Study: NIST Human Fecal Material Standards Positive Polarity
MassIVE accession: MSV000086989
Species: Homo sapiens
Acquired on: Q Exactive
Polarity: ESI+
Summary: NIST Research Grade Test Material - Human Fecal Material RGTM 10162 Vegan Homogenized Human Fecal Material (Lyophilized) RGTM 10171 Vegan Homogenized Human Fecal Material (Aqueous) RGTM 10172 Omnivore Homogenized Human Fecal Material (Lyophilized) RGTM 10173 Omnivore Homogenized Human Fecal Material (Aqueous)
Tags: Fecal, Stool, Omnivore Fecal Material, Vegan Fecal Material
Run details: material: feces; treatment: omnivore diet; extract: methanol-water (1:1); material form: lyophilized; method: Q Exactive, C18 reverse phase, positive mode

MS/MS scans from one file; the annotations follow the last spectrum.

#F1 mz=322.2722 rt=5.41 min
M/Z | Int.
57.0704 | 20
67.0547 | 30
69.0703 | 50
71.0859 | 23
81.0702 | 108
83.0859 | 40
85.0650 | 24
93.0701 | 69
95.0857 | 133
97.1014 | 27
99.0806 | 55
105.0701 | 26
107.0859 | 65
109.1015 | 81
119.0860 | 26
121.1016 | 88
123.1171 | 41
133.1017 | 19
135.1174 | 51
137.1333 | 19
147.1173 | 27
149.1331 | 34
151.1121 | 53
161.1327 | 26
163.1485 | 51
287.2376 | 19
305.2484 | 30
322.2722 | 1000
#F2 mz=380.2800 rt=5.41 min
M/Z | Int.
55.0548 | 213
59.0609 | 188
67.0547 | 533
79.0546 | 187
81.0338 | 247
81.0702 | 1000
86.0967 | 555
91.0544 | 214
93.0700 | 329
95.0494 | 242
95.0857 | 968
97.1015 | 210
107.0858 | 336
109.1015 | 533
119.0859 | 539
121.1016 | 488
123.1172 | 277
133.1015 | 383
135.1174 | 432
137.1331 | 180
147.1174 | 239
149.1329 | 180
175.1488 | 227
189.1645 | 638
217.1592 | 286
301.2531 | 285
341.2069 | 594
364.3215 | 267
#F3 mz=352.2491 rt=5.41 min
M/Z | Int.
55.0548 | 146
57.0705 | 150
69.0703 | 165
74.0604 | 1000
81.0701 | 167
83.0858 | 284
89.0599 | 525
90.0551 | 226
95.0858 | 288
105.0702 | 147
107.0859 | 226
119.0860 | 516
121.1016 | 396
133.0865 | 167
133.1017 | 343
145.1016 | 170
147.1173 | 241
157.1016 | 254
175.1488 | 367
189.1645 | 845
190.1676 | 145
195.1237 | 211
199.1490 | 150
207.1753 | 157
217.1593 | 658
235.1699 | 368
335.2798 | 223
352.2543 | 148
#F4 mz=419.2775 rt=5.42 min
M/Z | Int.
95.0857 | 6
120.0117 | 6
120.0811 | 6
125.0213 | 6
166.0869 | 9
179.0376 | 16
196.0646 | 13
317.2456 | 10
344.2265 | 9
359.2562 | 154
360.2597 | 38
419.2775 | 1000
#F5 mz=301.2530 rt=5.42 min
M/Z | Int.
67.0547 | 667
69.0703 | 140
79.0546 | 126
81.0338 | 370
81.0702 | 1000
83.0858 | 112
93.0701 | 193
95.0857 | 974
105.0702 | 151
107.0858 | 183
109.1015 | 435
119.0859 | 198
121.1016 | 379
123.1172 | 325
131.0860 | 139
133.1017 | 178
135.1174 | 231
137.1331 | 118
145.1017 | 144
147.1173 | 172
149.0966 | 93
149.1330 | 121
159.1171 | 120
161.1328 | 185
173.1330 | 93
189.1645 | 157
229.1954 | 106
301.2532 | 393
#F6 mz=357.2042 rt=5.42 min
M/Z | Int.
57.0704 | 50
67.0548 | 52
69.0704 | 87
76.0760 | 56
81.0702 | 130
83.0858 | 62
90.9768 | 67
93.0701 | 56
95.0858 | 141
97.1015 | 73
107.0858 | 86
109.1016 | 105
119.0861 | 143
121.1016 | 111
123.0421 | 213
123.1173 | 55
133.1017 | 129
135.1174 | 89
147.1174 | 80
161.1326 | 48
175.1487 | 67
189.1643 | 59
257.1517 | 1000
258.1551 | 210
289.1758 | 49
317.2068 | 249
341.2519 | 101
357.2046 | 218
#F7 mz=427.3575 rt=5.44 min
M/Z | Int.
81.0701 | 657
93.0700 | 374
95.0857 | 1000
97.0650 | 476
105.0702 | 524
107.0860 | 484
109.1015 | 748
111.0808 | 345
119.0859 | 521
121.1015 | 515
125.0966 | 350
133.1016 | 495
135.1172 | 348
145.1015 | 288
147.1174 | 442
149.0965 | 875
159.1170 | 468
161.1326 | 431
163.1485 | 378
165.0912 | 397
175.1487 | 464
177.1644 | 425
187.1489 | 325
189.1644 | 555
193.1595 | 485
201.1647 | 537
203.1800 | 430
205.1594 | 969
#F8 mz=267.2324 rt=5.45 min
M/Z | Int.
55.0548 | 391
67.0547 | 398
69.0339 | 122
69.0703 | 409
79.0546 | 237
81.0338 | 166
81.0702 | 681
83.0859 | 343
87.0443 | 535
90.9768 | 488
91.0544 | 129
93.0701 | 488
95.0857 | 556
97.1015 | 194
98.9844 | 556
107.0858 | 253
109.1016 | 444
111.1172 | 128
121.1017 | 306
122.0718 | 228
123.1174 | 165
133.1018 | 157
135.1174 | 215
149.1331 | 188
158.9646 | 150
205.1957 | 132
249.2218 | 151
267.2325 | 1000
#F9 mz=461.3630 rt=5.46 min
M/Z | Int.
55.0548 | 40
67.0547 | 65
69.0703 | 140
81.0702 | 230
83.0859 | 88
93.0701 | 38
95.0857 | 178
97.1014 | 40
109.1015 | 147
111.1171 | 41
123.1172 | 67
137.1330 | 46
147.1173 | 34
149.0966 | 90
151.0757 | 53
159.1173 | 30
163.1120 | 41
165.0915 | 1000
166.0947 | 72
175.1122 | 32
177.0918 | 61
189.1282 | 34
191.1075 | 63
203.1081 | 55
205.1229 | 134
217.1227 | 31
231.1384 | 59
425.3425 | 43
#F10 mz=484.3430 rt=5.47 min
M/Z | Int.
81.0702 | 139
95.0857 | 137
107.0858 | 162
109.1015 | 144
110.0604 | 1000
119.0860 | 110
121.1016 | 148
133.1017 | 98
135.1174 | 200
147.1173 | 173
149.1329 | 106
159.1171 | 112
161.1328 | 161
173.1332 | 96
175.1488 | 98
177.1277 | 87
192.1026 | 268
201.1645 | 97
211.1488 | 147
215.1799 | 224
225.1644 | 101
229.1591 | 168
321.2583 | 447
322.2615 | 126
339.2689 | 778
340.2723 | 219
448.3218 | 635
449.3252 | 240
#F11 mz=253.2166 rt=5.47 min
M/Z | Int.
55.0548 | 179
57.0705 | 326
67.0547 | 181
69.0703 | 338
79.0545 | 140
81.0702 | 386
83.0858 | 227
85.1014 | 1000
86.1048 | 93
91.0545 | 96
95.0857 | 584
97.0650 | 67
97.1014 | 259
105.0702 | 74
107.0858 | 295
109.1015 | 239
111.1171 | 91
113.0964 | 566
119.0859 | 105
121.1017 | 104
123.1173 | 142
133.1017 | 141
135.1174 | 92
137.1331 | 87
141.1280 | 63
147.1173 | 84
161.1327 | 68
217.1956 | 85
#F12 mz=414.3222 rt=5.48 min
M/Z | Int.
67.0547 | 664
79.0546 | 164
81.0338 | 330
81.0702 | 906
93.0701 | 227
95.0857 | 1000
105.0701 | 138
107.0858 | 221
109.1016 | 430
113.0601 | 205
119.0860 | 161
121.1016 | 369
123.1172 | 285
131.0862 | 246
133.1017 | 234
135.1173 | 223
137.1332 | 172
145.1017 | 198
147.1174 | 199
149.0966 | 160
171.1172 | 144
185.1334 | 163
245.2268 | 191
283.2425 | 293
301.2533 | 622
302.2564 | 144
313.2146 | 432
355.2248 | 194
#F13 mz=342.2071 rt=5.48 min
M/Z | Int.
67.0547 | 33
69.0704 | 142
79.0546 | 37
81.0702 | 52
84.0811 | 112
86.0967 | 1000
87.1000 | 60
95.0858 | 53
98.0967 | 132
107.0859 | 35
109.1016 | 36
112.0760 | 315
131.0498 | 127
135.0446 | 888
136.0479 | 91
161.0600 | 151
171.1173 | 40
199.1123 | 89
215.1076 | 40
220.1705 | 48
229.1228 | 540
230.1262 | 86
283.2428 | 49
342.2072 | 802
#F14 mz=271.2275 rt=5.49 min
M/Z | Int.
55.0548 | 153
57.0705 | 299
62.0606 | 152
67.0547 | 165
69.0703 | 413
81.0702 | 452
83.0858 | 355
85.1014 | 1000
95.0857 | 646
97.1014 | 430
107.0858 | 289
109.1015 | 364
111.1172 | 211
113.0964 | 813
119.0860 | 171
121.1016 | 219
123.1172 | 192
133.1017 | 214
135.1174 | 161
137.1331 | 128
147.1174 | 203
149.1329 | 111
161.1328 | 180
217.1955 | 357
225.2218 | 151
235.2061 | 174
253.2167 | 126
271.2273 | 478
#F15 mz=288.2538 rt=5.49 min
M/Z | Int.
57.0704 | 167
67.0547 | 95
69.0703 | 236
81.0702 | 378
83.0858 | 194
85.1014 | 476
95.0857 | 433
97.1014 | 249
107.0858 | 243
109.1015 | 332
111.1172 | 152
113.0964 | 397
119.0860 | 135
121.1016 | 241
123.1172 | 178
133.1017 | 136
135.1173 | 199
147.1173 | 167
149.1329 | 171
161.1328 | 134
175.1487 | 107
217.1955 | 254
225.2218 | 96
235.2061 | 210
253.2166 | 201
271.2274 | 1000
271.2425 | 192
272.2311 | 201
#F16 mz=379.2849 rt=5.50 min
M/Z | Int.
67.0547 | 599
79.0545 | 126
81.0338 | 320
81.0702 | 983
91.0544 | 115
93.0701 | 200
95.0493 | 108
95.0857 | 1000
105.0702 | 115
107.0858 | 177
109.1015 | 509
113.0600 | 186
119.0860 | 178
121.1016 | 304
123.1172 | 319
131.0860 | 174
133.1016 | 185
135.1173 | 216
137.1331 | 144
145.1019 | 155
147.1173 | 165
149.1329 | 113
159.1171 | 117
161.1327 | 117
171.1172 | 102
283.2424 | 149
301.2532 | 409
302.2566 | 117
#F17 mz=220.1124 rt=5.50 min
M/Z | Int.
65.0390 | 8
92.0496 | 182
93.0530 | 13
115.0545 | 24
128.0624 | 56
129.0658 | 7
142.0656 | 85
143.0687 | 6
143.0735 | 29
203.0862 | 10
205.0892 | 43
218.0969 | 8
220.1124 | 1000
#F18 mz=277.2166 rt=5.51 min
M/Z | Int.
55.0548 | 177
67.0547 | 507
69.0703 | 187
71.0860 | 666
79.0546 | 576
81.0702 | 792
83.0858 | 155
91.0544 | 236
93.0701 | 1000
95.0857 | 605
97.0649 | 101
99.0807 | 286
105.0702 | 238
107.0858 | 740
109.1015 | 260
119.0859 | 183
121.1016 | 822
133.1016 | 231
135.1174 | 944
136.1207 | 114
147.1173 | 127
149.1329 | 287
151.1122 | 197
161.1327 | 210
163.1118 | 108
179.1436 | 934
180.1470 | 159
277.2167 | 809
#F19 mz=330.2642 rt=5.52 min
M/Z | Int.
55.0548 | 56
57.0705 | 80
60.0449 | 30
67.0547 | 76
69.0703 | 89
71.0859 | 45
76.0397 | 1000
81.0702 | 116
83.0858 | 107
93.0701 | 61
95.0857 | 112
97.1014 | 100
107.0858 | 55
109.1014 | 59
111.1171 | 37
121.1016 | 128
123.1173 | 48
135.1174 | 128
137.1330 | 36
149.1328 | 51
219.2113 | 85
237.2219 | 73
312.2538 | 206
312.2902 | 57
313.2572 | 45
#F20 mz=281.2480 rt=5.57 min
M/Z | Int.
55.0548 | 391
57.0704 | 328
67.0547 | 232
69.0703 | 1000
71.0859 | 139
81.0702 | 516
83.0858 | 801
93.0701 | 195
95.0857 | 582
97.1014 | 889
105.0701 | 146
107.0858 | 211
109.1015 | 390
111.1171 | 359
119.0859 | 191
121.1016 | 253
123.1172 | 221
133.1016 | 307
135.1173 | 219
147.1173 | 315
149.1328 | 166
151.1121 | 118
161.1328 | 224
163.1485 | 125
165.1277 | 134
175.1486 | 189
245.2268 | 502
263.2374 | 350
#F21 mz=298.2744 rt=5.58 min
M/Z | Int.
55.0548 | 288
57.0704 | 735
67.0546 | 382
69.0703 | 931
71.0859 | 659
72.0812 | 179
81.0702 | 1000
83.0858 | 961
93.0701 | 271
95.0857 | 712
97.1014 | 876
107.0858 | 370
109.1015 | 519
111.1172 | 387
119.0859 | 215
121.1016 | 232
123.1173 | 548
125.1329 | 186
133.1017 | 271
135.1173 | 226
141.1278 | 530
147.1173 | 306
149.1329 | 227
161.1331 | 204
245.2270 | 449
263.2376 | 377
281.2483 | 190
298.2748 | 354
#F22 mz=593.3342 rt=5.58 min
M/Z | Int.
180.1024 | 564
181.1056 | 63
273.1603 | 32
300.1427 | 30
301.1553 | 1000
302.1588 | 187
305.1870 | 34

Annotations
F1 (322.2722): Ion formula C18H37NNaO2+; adduct and structure open. Another ion of the same compound would help confirm this.
Peaks: 322.2722 = C18H37NNaO2+ precursor; 163.1485 = C12H19+ (C6H18NNaO2 lost); 161.1327 = C12H17+ (C6H20NNaO2 lost); 151.1121 = C10H15O+ (C8H22NNaO lost); 149.1331 = C11H17+ (C7H20NNaO2 lost); 147.1173 = C11H15+ (C7H22NNaO2 lost); 137.1333 = C10H17+ (C8H20NNaO2 lost); 135.1174 = C10H15+ (C8H22NNaO2 lost); 133.1017 = C10H13+ (C8H24NNaO2 lost); 123.1171 = C9H15+ (C9H22NNaO2 lost); 121.1016 = C9H13+; 119.0860 = C9H11+; 109.1015 = C8H13+; 107.0859 = C8H11+; 105.0701 = C8H9+; 99.0806 = C6H11O+; 97.1014 = C7H13+; 95.0857 = C7H11+; 93.0701 = C7H9+; 85.0650 = C5H9O+; 83.0859 = C6H11+; 81.0702 = C6H9+; 71.0859 = C5H11+; 69.0703 = C5H9+; 67.0547 = C5H7+; 57.0704 = C4H9+
F2 (380.2800): Ion formula C22H38NO4+; adduct and structure open.
Peaks: 301.2531 = C21H33O+ (CH5NO3 lost); 217.1592 = C15H21O+ (C7H17NO3 lost); 189.1645 = C14H21+ (C8H17NO4 lost); 175.1488 = C13H19+; 149.1329 = C11H17+; 147.1174 = C11H15+; 137.1331 = C10H17+; 135.1174 = C10H15+; 133.1015 = C10H13+; 123.1172 = C9H15+; 121.1016 = C9H13+; 119.0859 = C9H11+; 109.1015 = C8H13+; 107.0858 = C8H11+; 97.1015 = C7H13+; 95.0857 = C7H11+; 95.0494 = C6H7O+; 93.0700 = C7H9+; 91.0544 = C7H7+; 81.0702 = C6H9+; 81.0338 = C5H5O+; 79.0546 = C6H7+; 67.0547 = C5H7+; 55.0548 = C4H7+
F3 (352.2491): Ion formula C20H34NO4+; adduct and structure open. Likely class: Prenol lipids.
Peaks: 235.1699 = C15H23O2+ (C5H11NO2 lost); 217.1593 = C15H21O+ (C5H13NO3 lost); 207.1753 = C14H23O+ (C6H11NO3 lost); 189.1645 = C14H21+ (C6H13NO4 lost); 175.1488 = C13H19+ (C7H15NO4 lost); 157.1016 = C12H13+ (C8H21NO4 lost); 147.1173 = C11H15+; 145.1016 = C11H13+; 133.1017 = C10H13+; 121.1016 = C9H13+; 119.0860 = C9H11+; 107.0859 = C8H11+; 105.0702 = C8H9+; 95.0858 = C7H11+; 83.0858 = C6H11+; 81.0701 = C6H9+; 69.0703 = C5H9+; 57.0705 = C4H9+; 55.0548 = C4H7+
F4 (419.2775): Likely formula C23H40O5 ([M+Na]+, ion C23H40NaO5+).
Peaks: 419.2775 = C23H40NaO5+ precursor; 359.2562 = C21H36NaO3+ (C2H4O2 lost); 317.2456 = C19H34NaO2+ (C4H6O3 lost); 95.0857 = C7H11+
F5 (301.2530): Ion formula C21H33O+; adduct and structure open. May be an in-source fragment of F2.
Peaks: 301.2532 = C21H33O+ precursor; 229.1954 = C17H25+ (C4H8O lost); 189.1645 = C14H21+ (C7H12O lost); 173.1330 = C13H17+ (C8H16O lost); 161.1328 = C12H17+ (C9H16O lost); 159.1171 = C12H15+ (C9H18O lost); 149.1330 = C11H17+ (C10H16O lost); 149.0966 = C10H13O+ (C11H20 lost); 147.1173 = C11H15+ (C10H18O lost); 145.1017 = C11H13+ (C10H20O lost); 137.1331 = C10H17+ (C11H16O lost); 135.1174 = C10H15+ (C11H18O lost); 133.1017 = C10H13+ (C11H20O lost); 131.0860 = C10H11+ (C11H22O lost); 123.1172 = C9H15+ (C12H18O lost); 121.1016 = C9H13+ (C12H20O lost); 119.0859 = C9H11+ (C12H22O lost); 109.1015 = C8H13+ (C13H20O lost); 107.0858 = C8H11+ (C13H22O lost); 105.0702 = C8H9+ (C13H24O lost); 95.0857 = C7H11+; 93.0701 = C7H9+; 83.0858 = C6H11+; 81.0702 = C6H9+; 81.0338 = C5H5O+; 79.0546 = C6H7+; 69.0703 = C5H9+; 67.0547 = C5H7+
F6 (357.2042): Likely formula C20H30O4 ([M+Na]+, ion C20H30NaO4+).
Ranked candidates for C20H30O4 [M+Na]+: CC=C(C)C(=O)OC1C=C(C(=O)O)CCC=C(C)CCCC1(C)C: 23%; Lapidine, CC=C(C)C(=O)OC1CC(C)=CC(=O)C2(C)CCC(O)(C(C)C)C12: 8%; none of these: 69%
Peaks: 357.2046 = C20H30NaO4+ precursor; 257.1517 = C15H22NaO2+ (C5H8O2 lost); 189.1643 = C14H21+ (C6H9NaO4 lost); 175.1487 = C13H19+ (C7H11NaO4 lost); 161.1326 = C12H17+ (C8H13NaO4 lost); 147.1174 = C11H15+; 135.1174 = C10H15+; 133.1017 = C10H13+; 123.1173 = C9H15+; 123.0421 = C5H8NaO2+; 121.1016 = C9H13+; 119.0861 = C9H11+; 109.1016 = C8H13+; 107.0858 = C8H11+; 97.1015 = C7H13+; 95.0858 = C7H11+; 93.0701 = C7H9+; 83.0858 = C6H11+; 81.0702 = C6H9+; 69.0704 = C5H9+; 67.0548 = C5H7+; 57.0704 = C4H9+
F7 (427.3575): Ion formula C29H47O2+; adduct and structure open. Likely class: Prenol lipids.
Peaks: 205.1594 = C14H21O+; 203.1800 = C15H23+; 201.1647 = C15H21+; 193.1595 = C13H21O+; 189.1644 = C14H21+; 187.1489 = C14H19+; 177.1644 = C13H21+; 175.1487 = C13H19+; 165.0912 = C10H13O2+; 163.1485 = C12H19+; 161.1326 = C12H17+; 159.1170 = C12H15+; 149.0965 = C10H13O+; 147.1174 = C11H15+; 145.1015 = C11H13+; 135.1172 = C10H15+; 133.1016 = C10H13+; 125.0966 = C8H13O+; 121.1015 = C9H13+; 119.0859 = C9H11+; 111.0808 = C7H11O+; 109.1015 = C8H13+; 107.0860 = C8H11+; 105.0702 = C8H9+; 97.0650 = C6H9O+; 95.0857 = C7H11+; 93.0700 = C7H9+; 81.0701 = C6H9+
F8 (267.2324): Ion formula C17H31O2+; adduct and structure open.
Peaks: 267.2325 = C17H31O2+ precursor; 249.2218 = C17H29O+ (H2O lost); 205.1957 = C15H25+ (C2H6O2 lost); 149.1331 = C11H17+ (C6H14O2 lost); 135.1174 = C10H15+ (C7H16O2 lost); 133.1018 = C10H13+ (C7H18O2 lost); 123.1174 = C9H15+ (C8H16O2 lost); 121.1017 = C9H13+ (C8H18O2 lost); 111.1172 = C8H15+ (C9H16O2 lost); 109.1016 = C8H13+ (C9H18O2 lost); 107.0858 = C8H11+ (C9H20O2 lost); 97.1015 = C7H13+ (C10H18O2 lost); 95.0857 = C7H11+ (C10H20O2 lost); 93.0701 = C7H9+ (C10H22O2 lost); 91.0544 = C7H7+ (C10H24O2 lost); 87.0443 = C4H7O2+ (C13H24 lost); 83.0859 = C6H11+ (C11H20O2 lost); 81.0702 = C6H9+ (C11H22O2 lost); 81.0338 = C5H5O+ (C12H26O lost); 79.0546 = C6H7+ (C11H24O2 lost); 69.0703 = C5H9+ (C12H22O2 lost); 69.0339 = C4H5O+ (C13H26O lost); 67.0547 = C5H7+; 55.0548 = C4H7+
F9 (461.3630): Ion formula C29H49O4+; adduct and structure open.
Peaks: 425.3425 = C29H45O2+ (2 H2O lost); 231.1384 = C15H19O2+; 205.1229 = C13H17O2+; 203.1081 = C13H15O2+; 191.1075 = C12H15O2+; 177.0918 = C11H13O2+; 165.0915 = C10H13O2+; 163.1120 = C11H15O+; 151.0757 = C9H11O2+; 149.0966 = C10H13O+; 137.1330 = C10H17+; 123.1172 = C9H15+; 111.1171 = C8H15+; 109.1015 = C8H13+; 95.0857 = C7H11+; 83.0859 = C6H11+; 81.0702 = C6H9+; 69.0703 = C5H9+; 67.0547 = C5H7+; 55.0548 = C4H7+
F10 (484.3430): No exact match. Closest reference: Phe-DCA, CC(CCC(=O)NC(Cc1ccccc1)C(=O)O)C1CCC2C3CCC4CC(O)CCC4(C)C3CC(O)C12C ([M+H]+ 540.3684), shifted by -56.0262 (-C3H4O). That gives C30H45NO4 ([M+H]+). Treat the relationship as a lead only.
Peaks: 448.3218 = C30H42NO2+ (2 H2O lost); 339.2689 = C24H35O+ (C6H11NO3 lost); 321.2583 = C24H33+ (C6H13NO4 lost); 229.1591 = C16H21O+; 225.1644 = C17H21+; 215.1799 = C16H23+; 211.1488 = C16H19+; 201.1645 = C15H21+; 192.1026 = C11H14NO2+; 177.1277 = C12H17O+; 175.1488 = C13H19+; 173.1332 = C13H17+; 161.1328 = C12H17+; 159.1171 = C12H15+; 149.1329 = C11H17+; 147.1173 = C11H15+; 135.1174 = C10H15+; 133.1017 = C10H13+; 121.1016 = C9H13+; 119.0860 = C9H11+; 110.0604 = C6H8NO+; 109.1015 = C8H13+; 107.0858 = C8H11+; 95.0857 = C7H11+; 81.0702 = C6H9+
F11 (253.2166): Ion formula C16H29O2+; adduct and structure open. Likely class: Fatty Acyls.
Peaks: 217.1956 = C16H25+ (2 H2O lost); 141.1280 = C9H17O+ (C7H12O lost); 137.1331 = C10H17+ (C6H12O2 lost); 135.1174 = C10H15+ (C6H14O2 lost); 133.1017 = C10H13+ (C6H16O2 lost); 123.1173 = C9H15+ (C7H14O2 lost); 121.1017 = C9H13+ (C7H16O2 lost); 119.0859 = C9H11+ (C7H18O2 lost); 113.0964 = C7H13O+ (C9H16O lost); 111.1171 = C8H15+ (C8H14O2 lost); 109.1015 = C8H13+ (C8H16O2 lost); 107.0858 = C8H11+ (C8H18O2 lost); 105.0702 = C8H9+ (C8H20O2 lost); 97.1014 = C7H13+ (C9H16O2 lost); 97.0650 = C6H9O+ (C10H20O lost); 95.0857 = C7H11+ (C9H18O2 lost); 91.0545 = C7H7+ (C9H22O2 lost); 85.1014 = C6H13+ (C10H16O2 lost); 83.0858 = C6H11+ (C10H18O2 lost); 81.0702 = C6H9+ (C10H20O2 lost); 79.0545 = C6H7+ (C10H22O2 lost); 69.0703 = C5H9+ (C11H20O2 lost); 67.0547 = C5H7+ (C11H22O2 lost); 57.0705 = C4H9+ (C12H20O2 lost); 55.0548 = C4H7+ (C12H22O2 lost)
F12 (414.3222): Likely formula C23H40O5 ([M+NH4]+, ion C23H44NO5+).
Peaks: 301.2533 = C21H33O+ (C2H11NO4 lost); 283.2425 = C21H31+ (C2H13NO5 lost); 185.1334 = C14H17+; 171.1172 = C13H15+; 149.0966 = C10H13O+; 147.1174 = C11H15+; 145.1017 = C11H13+; 137.1332 = C10H17+; 135.1173 = C10H15+; 133.1017 = C10H13+; 131.0862 = C10H11+; 123.1172 = C9H15+; 121.1016 = C9H13+; 119.0860 = C9H11+; 113.0601 = C6H9O2+; 109.1016 = C8H13+; 107.0858 = C8H11+; 105.0701 = C8H9+; 95.0857 = C7H11+; 93.0701 = C7H9+; 81.0702 = C6H9+; 81.0338 = C5H5O+; 79.0546 = C6H7+; 67.0547 = C5H7+
F13 (342.2071): C21H27NO3, seen as [M+H]+. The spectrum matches Pipernonaline, O=C(C=CCCCCC=Cc1ccc2c(c1)OCO2)N1CCCCC1 (MSI level 2).
Peaks: 342.2072 = C21H28NO3+ precursor; 229.1228 = C15H17O2+ (piece *C=CCCCCC=Cc1ccc2c(c1)OCO2); 220.1705 = C14H22NO+ (piece *C=CCCCCC=CC(=O)N1CCCCC1); 215.1076 = C14H15O2+ (C7H13NO lost); 199.1123 = C14H15O+ (C7H13NO2 lost); 171.1173 = C13H15+ (C8H13NO3 lost); 161.0600 = C10H9O2+ (piece *CC=Cc1ccc2c(c1)OCO2); 135.0446 = C8H7O2+; 131.0498 = C9H7O+; 112.0760 = C6H10NO+ (piece *C(=O)N1CCCCC1); 107.0859 = C8H11+; 98.0967 = C6H12N+; 86.0967 = C5H12N+ (piece *N1CCCCC1); 84.0811 = C5H10N+ tetrahydropyridinium (piperidine type); 81.0702 = C6H9+; 79.0546 = C6H7+; 69.0704 = C5H9+; 67.0547 = C5H7+
F14 (271.2275): Likely formula C16H30O3 ([M+H]+, ion C16H31O3+).
Ranked candidates for C16H30O3 [M+H]+: 10-keto palmitic acid, CCCCCCC(=O)CCCCCCCCC(=O)O: 30%; none of these: 70%
Peaks: 271.2273 = C16H31O3+ precursor; 253.2167 = C16H29O2+ (H2O lost); 235.2061 = C16H27O+ (2 H2O lost); 225.2218 = C15H29O+ (CH2O2 lost); 217.1955 = C16H25+ (3 H2O lost); 149.1329 = C11H17+ (C5H14O3 lost); 147.1174 = C11H15+ (C5H16O3 lost); 137.1331 = C10H17+ (C6H14O3 lost); 135.1174 = C10H15+ (C6H16O3 lost); 133.1017 = C10H13+ (C6H18O3 lost); 123.1172 = C9H15+ (C7H16O3 lost); 121.1016 = C9H13+ (C7H18O3 lost); 119.0860 = C9H11+ (C7H20O3 lost); 113.0964 = C7H13O+ (C9H18O2 lost); 111.1172 = C8H15+ (C8H16O3 lost); 109.1015 = C8H13+ (C8H18O3 lost); 107.0858 = C8H11+ (C8H20O3 lost); 97.1014 = C7H13+ (C9H18O3 lost); 95.0857 = C7H11+ (C9H20O3 lost); 85.1014 = C6H13+ (C10H18O3 lost); 83.0858 = C6H11+ (C10H20O3 lost); 81.0702 = C6H9+ (C10H22O3 lost); 69.0703 = C5H9+; 67.0547 = C5H7+; 57.0705 = C4H9+; 55.0548 = C4H7+
F15 (288.2538): Likely formula C16H30O3 ([M+NH4]+, ion C16H34NO3+). Likely class: Fatty Acyls.
Peaks: 271.2274 = C16H31O3+ (NH3 lost); 253.2166 = C16H29O2+ (H2O + NH3 lost); 235.2061 = C16H27O+ (2 H2O + NH3 lost); 225.2218 = C15H29O+ (CH5NO2 lost); 217.1955 = C16H25+ (H9NO3 lost); 175.1487 = C13H19+ (C3H15NO3 lost); 149.1329 = C11H17+ (C5H17NO3 lost); 147.1173 = C11H15+ (C5H19NO3 lost); 135.1173 = C10H15+ (C6H19NO3 lost); 133.1017 = C10H13+ (C6H21NO3 lost); 123.1172 = C9H15+ (C7H19NO3 lost); 121.1016 = C9H13+ (C7H21NO3 lost); 119.0860 = C9H11+ (C7H23NO3 lost); 113.0964 = C7H13O+ (C9H21NO2 lost); 111.1172 = C8H15+ (C8H19NO3 lost); 109.1015 = C8H13+ (C8H21NO3 lost); 107.0858 = C8H11+ (C8H23NO3 lost); 97.1014 = C7H13+ (C9H21NO3 lost); 95.0857 = C7H11+ (C9H23NO3 lost); 85.1014 = C6H13+; 83.0858 = C6H11+; 81.0702 = C6H9+; 69.0703 = C5H9+; 67.0547 = C5H7+; 57.0704 = C4H9+
F16 (379.2849): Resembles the [M+H]+ spectrum of MG 18:3 (m/z 353.2686); the precursor differs by +C2H2. Formula C23H38O4, [M+H]+. The link is tentative.
Peaks: 171.1172 = C13H15+; 161.1327 = C12H17+; 159.1171 = C12H15+; 149.1329 = C11H17+; 147.1173 = C11H15+; 145.1019 = C11H13+; 137.1331 = C10H17+; 135.1173 = C10H15+; 133.1016 = C10H13+; 131.0860 = C10H11+; 123.1172 = C9H15+; 121.1016 = C9H13+; 119.0860 = C9H11+; 109.1015 = C8H13+; 107.0858 = C8H11+; 105.0702 = C8H9+; 95.0857 = C7H11+; 93.0701 = C7H9+; 91.0544 = C7H7+; 81.0702 = C6H9+; 79.0545 = C6H7+; 67.0547 = C5H7+
F17 (220.1124): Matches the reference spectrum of N-Phenyl-1-naphthylamine. Formula C16H13N, ion [M+H]+, structure c1cccc2c(Nc3ccccc3)cccc12. Ambiguous: N-Phenyl-2-naphthylamine (c1ccc(Nc2ccc3ccccc3c2)cc1) fits too.
Peaks: 220.1124 = C16H14N+ precursor; 205.0892 = C15H11N+•; 203.0862 = C16H11+ (NH3 lost); 143.0735 = C10H9N+•; 142.0656 = C10H8N+ (C6H6 lost); 128.0624 = C10H8+•; 115.0545 = C9H7+ (C7H7N lost); 92.0496 = C6H6N+ (C10H8 lost); 65.0390 = C5H5+ (C11H9N lost)
F18 (277.2166): Ion formula C18H29O2+; adduct and structure open.
Peaks: 277.2167 = C18H29O2+ precursor; 179.1436 = C12H19O+ (C6H10O lost); 163.1118 = C11H15O+ (C7H14O lost); 161.1327 = C12H17+ (C6H12O2 lost); 151.1122 = C10H15O+ (C8H14O lost); 149.1329 = C11H17+ (C7H12O2 lost); 147.1173 = C11H15+ (C7H14O2 lost); 135.1174 = C10H15+ (C8H14O2 lost); 133.1016 = C10H13+ (C8H16O2 lost); 121.1016 = C9H13+ (C9H16O2 lost); 119.0859 = C9H11+ (C9H18O2 lost); 109.1015 = C8H13+ (C10H16O2 lost); 107.0858 = C8H11+ (C10H18O2 lost); 105.0702 = C8H9+ (C10H20O2 lost); 99.0807 = C6H11O+ (C12H18O lost); 97.0649 = C6H9O+ (C12H20O lost); 95.0857 = C7H11+ (C11H18O2 lost); 93.0701 = C7H9+ (C11H20O2 lost); 91.0544 = C7H7+ (C11H22O2 lost); 83.0858 = C6H11+ (C12H18O2 lost); 81.0702 = C6H9+ (C12H20O2 lost); 79.0546 = C6H7+ (C12H22O2 lost); 71.0860 = C5H11+; 69.0703 = C5H9+; 67.0547 = C5H7+; 55.0548 = C4H7+
F19 (330.2642): [M+H]+ of 3-hydroxyhexadecanoyl glycine (C18H35NO4); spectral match. CCCCCCCCCCCCCC(O)CC(=O)NCC(=O)O Chain isomers are possible.
Peaks: 312.2538 = C18H34NO3+ (H2O lost); 237.2219 = C16H29O+ (C2H7NO3 lost); 219.2113 = C16H27+ (C2H9NO4 lost); 149.1328 = C11H17+ (C7H19NO4 lost); 137.1330 = C10H17+ (C8H19NO4 lost); 135.1174 = C10H15+ (C8H21NO4 lost); 123.1173 = C9H15+; 121.1016 = C9H13+; 111.1171 = C8H15+; 109.1014 = C8H13+; 107.0858 = C8H11+; 97.1014 = C7H13+; 95.0857 = C7H11+; 93.0701 = C7H9+; 83.0858 = C6H11+; 81.0702 = C6H9+; 76.0397 = C2H6NO2+; 71.0859 = C5H11+; 69.0703 = C5H9+; 67.0547 = C5H7+; 57.0705 = C4H9+; 55.0548 = C4H7+
F20 (281.2480): Ion formula C18H33O2+; adduct and structure open. Likely class: Fatty Acyls.
Peaks: 263.2374 = C18H31O+ (H2O lost); 245.2268 = C18H29+ (2 H2O lost); 165.1277 = C11H17O+ (C7H16O lost); 163.1485 = C12H19+ (C6H14O2 lost); 151.1121 = C10H15O+ (C8H18O lost); 149.1328 = C11H17+ (C7H16O2 lost); 147.1173 = C11H15+ (C7H18O2 lost); 135.1173 = C10H15+ (C8H18O2 lost); 133.1016 = C10H13+ (C8H20O2 lost); 123.1172 = C9H15+ (C9H18O2 lost); 121.1016 = C9H13+ (C9H20O2 lost); 119.0859 = C9H11+ (C9H22O2 lost); 111.1171 = C8H15+ (C10H18O2 lost); 109.1015 = C8H13+ (C10H20O2 lost); 107.0858 = C8H11+ (C10H22O2 lost); 105.0701 = C8H9+ (C10H24O2 lost); 97.1014 = C7H13+ (C11H20O2 lost); 95.0857 = C7H11+ (C11H22O2 lost); 93.0701 = C7H9+ (C11H24O2 lost); 83.0858 = C6H11+ (C12H22O2 lost); 81.0702 = C6H9+; 71.0859 = C5H11+; 69.0703 = C5H9+; 67.0547 = C5H7+; 57.0704 = C4H9+; 55.0548 = C4H7+
F21 (298.2744): Ion formula C18H36NO2+; adduct and structure open.
Peaks: 298.2748 = C18H36NO2+ precursor; 281.2483 = C18H33O2+ (NH3 lost); 263.2376 = C18H31O+ (H2O + NH3 lost); 245.2270 = C18H29+ (2 H2O + NH3 lost); 161.1331 = C12H17+ (C6H19NO2 lost); 149.1329 = C11H17+ (C7H19NO2 lost); 147.1173 = C11H15+ (C7H21NO2 lost); 141.1278 = C9H17O+ (C9H19NO lost); 135.1173 = C10H15+ (C8H21NO2 lost); 133.1017 = C10H13+ (C8H23NO2 lost); 125.1329 = C9H17+ (C9H19NO2 lost); 123.1173 = C9H15+ (C9H21NO2 lost); 121.1016 = C9H13+ (C9H23NO2 lost); 119.0859 = C9H11+ (C9H25NO2 lost); 111.1172 = C8H15+ (C10H21NO2 lost); 109.1015 = C8H13+ (C10H23NO2 lost); 107.0858 = C8H11+ (C10H25NO2 lost); 97.1014 = C7H13+; 95.0857 = C7H11+; 93.0701 = C7H9+; 83.0858 = C6H11+; 81.0702 = C6H9+; 72.0812 = C4H10N+; 71.0859 = C5H11+; 69.0703 = C5H9+; 67.0546 = C5H7+; 57.0704 = C4H9+; 55.0548 = C4H7+
F22 (593.3342): Ion formula C33H45N4O6+; adduct and structure open.
Peaks: 301.1553 = C17H21N2O3+; 180.1024 = C10H14NO2+
